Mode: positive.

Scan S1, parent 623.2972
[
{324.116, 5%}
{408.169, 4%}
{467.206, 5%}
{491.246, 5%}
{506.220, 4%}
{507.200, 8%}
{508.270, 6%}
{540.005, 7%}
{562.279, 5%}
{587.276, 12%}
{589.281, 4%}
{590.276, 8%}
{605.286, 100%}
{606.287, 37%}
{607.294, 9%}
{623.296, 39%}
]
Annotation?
Ion C35H41F2N2O6+; neutral C35H40F2N2O6, RDBE 16; structure open. Observed at 230 s.
Fragment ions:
  m/z 623.296 precursor
  m/z 605.286 C35H39F2N2O5+ (H2O lost)
  m/z 587.276 C35H37F2N2O4+ (2 H2O lost)
  m/z 562.279 C34H38F2NO4+ (CH3NO2 lost)
  m/z 507.200 C30H29F2O5+ (C5H12N2O lost)

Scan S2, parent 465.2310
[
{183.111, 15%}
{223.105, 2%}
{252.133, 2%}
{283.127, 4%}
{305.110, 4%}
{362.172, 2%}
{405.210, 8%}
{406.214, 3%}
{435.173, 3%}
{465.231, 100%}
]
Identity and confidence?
C20H34N4NaO7+; most likely C20H34N4O7 as [M+Na]+. No structure assigned. (p = 0.92). Observed at 309 s.
Fragment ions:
  m/z 465.231 precursor
  m/z 405.210 C18H30N4NaO5+ (C2H4O2 lost)
Structure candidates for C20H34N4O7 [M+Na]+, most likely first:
  CC(=O)N(O)CCCCCNC(=O)CCC(=O)N(O)CCCCCN1C(=O)CCC1=O (in silico), p=0.22
  not listed, p=0.78

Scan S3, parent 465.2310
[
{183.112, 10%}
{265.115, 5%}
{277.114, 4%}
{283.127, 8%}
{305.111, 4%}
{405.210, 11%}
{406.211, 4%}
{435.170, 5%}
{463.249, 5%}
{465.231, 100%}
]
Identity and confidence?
C20H34N4NaO7+; most likely C20H34N4O7 as [M+Na]+. No structure assigned. (p = 0.91). Observed at 312 s.
Fragment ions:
  m/z 465.231 precursor
  m/z 405.210 C18H30N4NaO5+ (C2H4O2 lost)
Structure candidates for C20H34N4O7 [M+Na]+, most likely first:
  CC(=O)N(O)CCCCCNC(=O)CCC(=O)N(O)CCCCCN1C(=O)CCC1=O (in silico), p=0.22
  not listed, p=0.78

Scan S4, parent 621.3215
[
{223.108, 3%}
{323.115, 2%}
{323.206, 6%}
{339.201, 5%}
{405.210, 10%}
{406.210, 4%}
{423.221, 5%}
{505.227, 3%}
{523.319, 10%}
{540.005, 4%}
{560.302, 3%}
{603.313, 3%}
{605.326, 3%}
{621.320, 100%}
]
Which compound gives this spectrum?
C27H46N6NaO9+; most likely C27H46N6O9 as [M+Na]+. No structure assigned. Likely class: Macrolactams. (p = 0.91). Observed at 345 s.
Fragment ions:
  m/z 621.320 precursor
  m/z 603.313 C27H44N6NaO8+ (H2O lost)
Structure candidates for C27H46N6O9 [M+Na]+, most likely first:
  O=C1C=CC(=O)N(O)CCCCCNC(=O)CCC(=O)N(O)CCCCCNC(=O)CCC(=O)N(O)CCCCCN1 (in silico), p=0.18
  not listed, p=0.82

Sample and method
Sample origin: Streptomyces
MS platform: Bruker maXis ESI Quadrupole TOF
Extract: methanol, solid phase extraction
Material: agar culture extract
Medium: YPM agar
Keywords: Streptomyces, Insect-associated
Accession: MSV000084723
